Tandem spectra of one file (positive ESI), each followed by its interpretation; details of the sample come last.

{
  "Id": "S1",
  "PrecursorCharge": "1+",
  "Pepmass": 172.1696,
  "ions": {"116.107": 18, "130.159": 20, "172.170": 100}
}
Peaks explained: 130.159 C8H20N+, 116.107 C6H14NO+. Ion C10H22NO+, likely [M+H]+ of C10H21NO; structure open. Class: Carboxylic acids and derivatives. Estimated probability 0.99. It comes off at 8.0 min.
Possible structures for C10H21NO [M+H]+ (probability): N,N-Dibutylacetamide, CCCCN(CCCC)C(C)=O 0.39; none of these 0.61

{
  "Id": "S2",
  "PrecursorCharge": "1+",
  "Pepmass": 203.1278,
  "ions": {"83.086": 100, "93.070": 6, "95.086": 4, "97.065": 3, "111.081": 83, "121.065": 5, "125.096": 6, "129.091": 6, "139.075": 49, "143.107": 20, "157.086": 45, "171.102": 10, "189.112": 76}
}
Fragment formulas: 111.081 C7H11O+, 83.086 C6H11+. Ion C10H19O4+, likely [M+H]+ of C10H18O4; structure open. Class: Fatty Acyls. Estimated probability 0.99. It comes off at 8.0 min.
Possible structures for C10H18O4 [M+H]+ (probability): 8-ethoxy-8-oxooctanoic acid, CCOC(=O)CCCCCCC(=O)O 0.18; Dimethyl suberate, COC(=O)CCCCCCC(=O)OC 0.13; Sebacic acid, O=C(O)CCCCCCCCC(=O)O 0.09; COC(=O)CCCCCCCC(=O)O 0.08; none of these 0.52

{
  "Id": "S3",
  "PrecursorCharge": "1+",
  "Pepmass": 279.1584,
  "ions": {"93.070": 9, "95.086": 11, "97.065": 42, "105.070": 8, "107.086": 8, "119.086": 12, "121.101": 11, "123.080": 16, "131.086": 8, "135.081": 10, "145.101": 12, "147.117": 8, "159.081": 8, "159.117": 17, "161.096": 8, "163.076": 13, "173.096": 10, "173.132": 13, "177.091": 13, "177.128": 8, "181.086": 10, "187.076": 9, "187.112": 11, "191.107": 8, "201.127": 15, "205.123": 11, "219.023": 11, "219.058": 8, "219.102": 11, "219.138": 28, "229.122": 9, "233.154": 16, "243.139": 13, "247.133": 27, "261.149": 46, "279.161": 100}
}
Peaks explained: 261.149 C16H21O3+, 247.133 C15H19O3+, 219.138 C14H19O2+, 159.117 C12H15+, 123.080 C8H11O+, 97.065 C6H9O+. The ion is C16H23O4+. Estimated probability 1.00. It comes off at 8.0 min.

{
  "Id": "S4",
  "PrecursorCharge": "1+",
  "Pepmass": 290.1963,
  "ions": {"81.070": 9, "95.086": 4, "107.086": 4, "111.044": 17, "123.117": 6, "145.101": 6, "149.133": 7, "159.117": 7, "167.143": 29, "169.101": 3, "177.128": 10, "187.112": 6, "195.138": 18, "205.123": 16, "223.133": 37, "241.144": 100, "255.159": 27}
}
Fragment formulas: 255.159 C14H23O4+, 241.144 C13H21O4+, 223.133 C13H19O3+, 195.138 C12H19O2+, 167.143 C11H19O+, 111.044 C6H7O2+. Ion C14H28NO5+, likely [M+NH4]+ of C14H24O5; structure open. Estimated probability 0.99. It comes off at 8.0 min.

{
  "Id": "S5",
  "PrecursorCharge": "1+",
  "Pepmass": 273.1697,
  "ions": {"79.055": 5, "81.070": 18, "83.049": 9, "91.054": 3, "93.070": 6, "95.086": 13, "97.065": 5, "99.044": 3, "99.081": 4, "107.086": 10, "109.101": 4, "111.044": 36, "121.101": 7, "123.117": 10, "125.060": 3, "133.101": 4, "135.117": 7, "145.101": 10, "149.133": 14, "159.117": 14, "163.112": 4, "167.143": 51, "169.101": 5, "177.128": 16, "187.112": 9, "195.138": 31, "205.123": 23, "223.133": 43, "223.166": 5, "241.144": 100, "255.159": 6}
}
Main product ions: 241.144 C13H21O4+, 223.133 C13H19O3+, 167.143 C11H19O+. Ion C14H25O5+, likely [M+H]+ of C14H24O5; structure open. Estimated probability 1.00. It comes off at 8.0 min.

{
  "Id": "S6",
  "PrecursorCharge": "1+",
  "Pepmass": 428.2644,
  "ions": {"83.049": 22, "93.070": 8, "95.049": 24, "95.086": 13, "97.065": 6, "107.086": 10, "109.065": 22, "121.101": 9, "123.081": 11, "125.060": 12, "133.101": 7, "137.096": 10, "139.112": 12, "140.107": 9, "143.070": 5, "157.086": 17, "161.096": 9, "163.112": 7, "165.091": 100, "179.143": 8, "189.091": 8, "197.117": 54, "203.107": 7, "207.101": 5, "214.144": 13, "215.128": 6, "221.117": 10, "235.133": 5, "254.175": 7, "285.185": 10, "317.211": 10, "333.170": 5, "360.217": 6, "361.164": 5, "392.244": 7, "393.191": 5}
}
The ion is C22H38NO7+. Estimated probability 1.00. It comes off at 8.0 min.

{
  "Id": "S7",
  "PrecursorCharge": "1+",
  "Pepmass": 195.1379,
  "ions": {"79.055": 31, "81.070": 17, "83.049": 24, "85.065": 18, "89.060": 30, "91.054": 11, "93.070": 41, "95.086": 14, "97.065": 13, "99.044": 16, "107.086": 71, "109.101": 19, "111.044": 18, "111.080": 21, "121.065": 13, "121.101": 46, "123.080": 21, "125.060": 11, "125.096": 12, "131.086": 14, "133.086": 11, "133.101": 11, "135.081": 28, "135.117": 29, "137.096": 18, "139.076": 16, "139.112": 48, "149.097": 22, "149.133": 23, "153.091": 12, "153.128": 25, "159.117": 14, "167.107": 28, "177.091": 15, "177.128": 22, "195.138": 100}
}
Main product ions: 139.112 C9H15O+, 107.086 C8H11+. The ion is C12H19O2+. Possibly formed in the source. Estimated probability 1.00. Co-elutes with S4, which gives this ion as a fragment: possibly formed in the source. It comes off at 8.0 min.

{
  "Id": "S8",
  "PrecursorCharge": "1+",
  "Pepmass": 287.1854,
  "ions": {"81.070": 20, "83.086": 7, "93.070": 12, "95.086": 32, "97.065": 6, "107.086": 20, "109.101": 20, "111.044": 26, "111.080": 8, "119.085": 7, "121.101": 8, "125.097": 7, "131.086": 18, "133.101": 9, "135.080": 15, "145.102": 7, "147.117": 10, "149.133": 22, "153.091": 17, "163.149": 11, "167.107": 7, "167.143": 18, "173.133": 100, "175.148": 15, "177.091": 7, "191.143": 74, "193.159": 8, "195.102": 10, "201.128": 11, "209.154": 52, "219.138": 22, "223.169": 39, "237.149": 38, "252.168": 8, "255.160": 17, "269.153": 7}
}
Assigned ions: 191.143 C13H19O+, 173.133 C13H17+. Ion C15H27O5+, likely [M+H]+ of C15H26O5; structure open. Estimated probability 0.99. It comes off at 8.0 min.

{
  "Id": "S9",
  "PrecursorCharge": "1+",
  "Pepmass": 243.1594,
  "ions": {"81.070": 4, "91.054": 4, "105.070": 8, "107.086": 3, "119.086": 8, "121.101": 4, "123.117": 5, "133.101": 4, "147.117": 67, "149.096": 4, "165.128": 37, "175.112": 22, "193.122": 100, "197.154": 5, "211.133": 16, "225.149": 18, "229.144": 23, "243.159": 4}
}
The ion is C13H23O4+. Estimated probability 1.00. It comes off at 8.0 min.

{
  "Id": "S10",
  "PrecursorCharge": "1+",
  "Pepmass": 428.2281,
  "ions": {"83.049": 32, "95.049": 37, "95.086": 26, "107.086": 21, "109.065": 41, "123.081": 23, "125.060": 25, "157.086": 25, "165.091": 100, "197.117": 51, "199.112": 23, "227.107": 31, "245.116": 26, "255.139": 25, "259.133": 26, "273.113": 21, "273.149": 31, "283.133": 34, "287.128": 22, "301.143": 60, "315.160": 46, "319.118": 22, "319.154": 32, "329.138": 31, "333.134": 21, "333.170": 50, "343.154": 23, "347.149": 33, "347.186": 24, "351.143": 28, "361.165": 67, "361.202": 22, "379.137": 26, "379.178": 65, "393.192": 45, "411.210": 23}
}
Fragments: 361.165 C20H25O6+, 165.091 C10H13O2+. Ion C21H34NO8+, likely [M+NH4]+ of C21H30O8; structure open. Estimated probability 0.96. It comes off at 8.0 min.

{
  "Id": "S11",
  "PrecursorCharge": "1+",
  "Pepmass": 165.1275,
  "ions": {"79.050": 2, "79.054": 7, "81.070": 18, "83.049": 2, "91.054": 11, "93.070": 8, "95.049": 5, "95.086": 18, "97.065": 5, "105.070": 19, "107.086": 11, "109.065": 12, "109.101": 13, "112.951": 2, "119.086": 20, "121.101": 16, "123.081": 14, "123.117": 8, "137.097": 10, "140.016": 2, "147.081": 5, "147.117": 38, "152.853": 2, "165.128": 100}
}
Fragments: 147.117 C11H15+, 121.101 C9H13+, 119.086 C9H11+, 105.070 C8H9+, 95.086 C7H11+, 81.070 C6H9+. The ion is C11H17O+. Class: Organooxygen compounds. Estimated probability 1.00. It comes off at 8.1 min.

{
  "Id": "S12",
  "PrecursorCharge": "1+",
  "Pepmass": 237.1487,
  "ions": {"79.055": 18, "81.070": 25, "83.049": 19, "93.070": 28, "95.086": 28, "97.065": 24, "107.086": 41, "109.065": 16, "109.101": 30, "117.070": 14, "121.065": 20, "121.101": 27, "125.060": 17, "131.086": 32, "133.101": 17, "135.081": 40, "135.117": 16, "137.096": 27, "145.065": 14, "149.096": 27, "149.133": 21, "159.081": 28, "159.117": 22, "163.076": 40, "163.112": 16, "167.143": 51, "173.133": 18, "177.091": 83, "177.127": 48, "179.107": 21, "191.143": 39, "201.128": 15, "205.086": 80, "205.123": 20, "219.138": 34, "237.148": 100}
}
Main product ions: 177.127 C12H17O+, 177.091 C11H13O2+, 167.143 C11H19O+. The ion is C14H21O3+. Estimated probability 1.00. May be an in-source fragment of S8. It comes off at 8.1 min.

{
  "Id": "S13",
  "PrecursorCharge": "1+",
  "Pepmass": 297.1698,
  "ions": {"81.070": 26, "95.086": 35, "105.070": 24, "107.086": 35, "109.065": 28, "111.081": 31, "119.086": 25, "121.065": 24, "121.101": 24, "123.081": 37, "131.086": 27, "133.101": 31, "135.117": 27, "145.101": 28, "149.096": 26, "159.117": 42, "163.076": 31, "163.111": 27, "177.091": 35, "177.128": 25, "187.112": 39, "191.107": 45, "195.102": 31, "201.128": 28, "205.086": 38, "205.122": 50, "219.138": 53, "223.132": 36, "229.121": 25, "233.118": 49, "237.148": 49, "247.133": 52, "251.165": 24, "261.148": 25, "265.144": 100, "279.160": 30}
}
The ion is C16H25O5+. Estimated probability 1.00. It comes off at 8.1 min.

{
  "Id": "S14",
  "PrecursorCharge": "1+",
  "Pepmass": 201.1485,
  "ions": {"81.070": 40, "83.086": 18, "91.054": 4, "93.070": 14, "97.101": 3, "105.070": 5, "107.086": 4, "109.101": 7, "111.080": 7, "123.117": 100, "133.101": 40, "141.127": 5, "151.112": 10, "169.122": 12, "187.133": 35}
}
Peaks explained: 187.133 C10H19O3+, 133.101 C10H13+, 123.117 C9H15+, 93.070 C7H9+, 83.086 C6H11+, 81.070 C6H9+. The ion is C11H21O3+. Estimated probability 1.00. It comes off at 8.1 min.

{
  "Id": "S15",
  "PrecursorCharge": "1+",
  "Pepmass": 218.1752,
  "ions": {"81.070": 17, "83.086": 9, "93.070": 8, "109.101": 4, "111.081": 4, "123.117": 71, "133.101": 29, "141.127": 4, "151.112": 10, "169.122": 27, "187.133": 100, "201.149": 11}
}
The ion is C11H24NO3+. Estimated probability 1.00. It comes off at 8.1 min.

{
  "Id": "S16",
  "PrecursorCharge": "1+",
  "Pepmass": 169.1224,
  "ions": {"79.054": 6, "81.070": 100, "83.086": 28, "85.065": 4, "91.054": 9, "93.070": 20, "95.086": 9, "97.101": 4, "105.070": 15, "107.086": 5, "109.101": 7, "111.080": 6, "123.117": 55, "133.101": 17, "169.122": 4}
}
Fragments: 123.117 C9H15+, 81.070 C6H9+. The ion is C10H17O2+. Possibly formed in the source. Estimated probability 1.00. It comes off at 8.1 min.

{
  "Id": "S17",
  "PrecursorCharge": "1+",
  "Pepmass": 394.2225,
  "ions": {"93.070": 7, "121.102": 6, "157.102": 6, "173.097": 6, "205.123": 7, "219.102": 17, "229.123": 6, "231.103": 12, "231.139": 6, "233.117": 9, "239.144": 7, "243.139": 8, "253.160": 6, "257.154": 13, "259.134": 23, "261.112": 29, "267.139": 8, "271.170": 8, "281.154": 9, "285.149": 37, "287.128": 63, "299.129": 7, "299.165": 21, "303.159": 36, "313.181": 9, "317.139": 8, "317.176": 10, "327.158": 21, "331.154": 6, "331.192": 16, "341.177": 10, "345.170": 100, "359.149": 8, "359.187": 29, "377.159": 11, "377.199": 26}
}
Fragment formulas: 359.187 C21H27O5+, 345.170 C20H25O5+, 303.159 C18H23O4+, 285.149 C18H21O3+, 261.112 C15H17O4+, 259.134 C16H19O3+. Ion C21H32NO6+, likely [M+NH4]+ of C21H28O6; structure open. Estimated probability 0.99. It comes off at 8.1 min.

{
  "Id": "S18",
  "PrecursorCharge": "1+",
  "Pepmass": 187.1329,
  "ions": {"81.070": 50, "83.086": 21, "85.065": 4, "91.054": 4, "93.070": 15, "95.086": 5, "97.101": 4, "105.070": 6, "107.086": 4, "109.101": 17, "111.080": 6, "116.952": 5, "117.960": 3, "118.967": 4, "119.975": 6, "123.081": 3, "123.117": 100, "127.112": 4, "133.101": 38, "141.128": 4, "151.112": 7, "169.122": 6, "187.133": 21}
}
Assigned ions: 133.101 C10H13+, 123.117 C9H15+, 109.101 C8H13+, 93.070 C7H9+, 83.086 C6H11+, 81.070 C6H9+. The ion is C10H19O3+. Possibly formed in the source. Estimated probability 1.00. It comes off at 8.1 min.

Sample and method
Instrument: Q Exactive
Preparation in this study: Dissolved organic matter, solid-phase extracted (PPL); LC-MS/MS on Q Exactive, positive mode.
Method: Q Exactive, positive mode, MS2
Material: dissolved organic matter
Data set: DOM Interlab-LCMS Lab1
Accession: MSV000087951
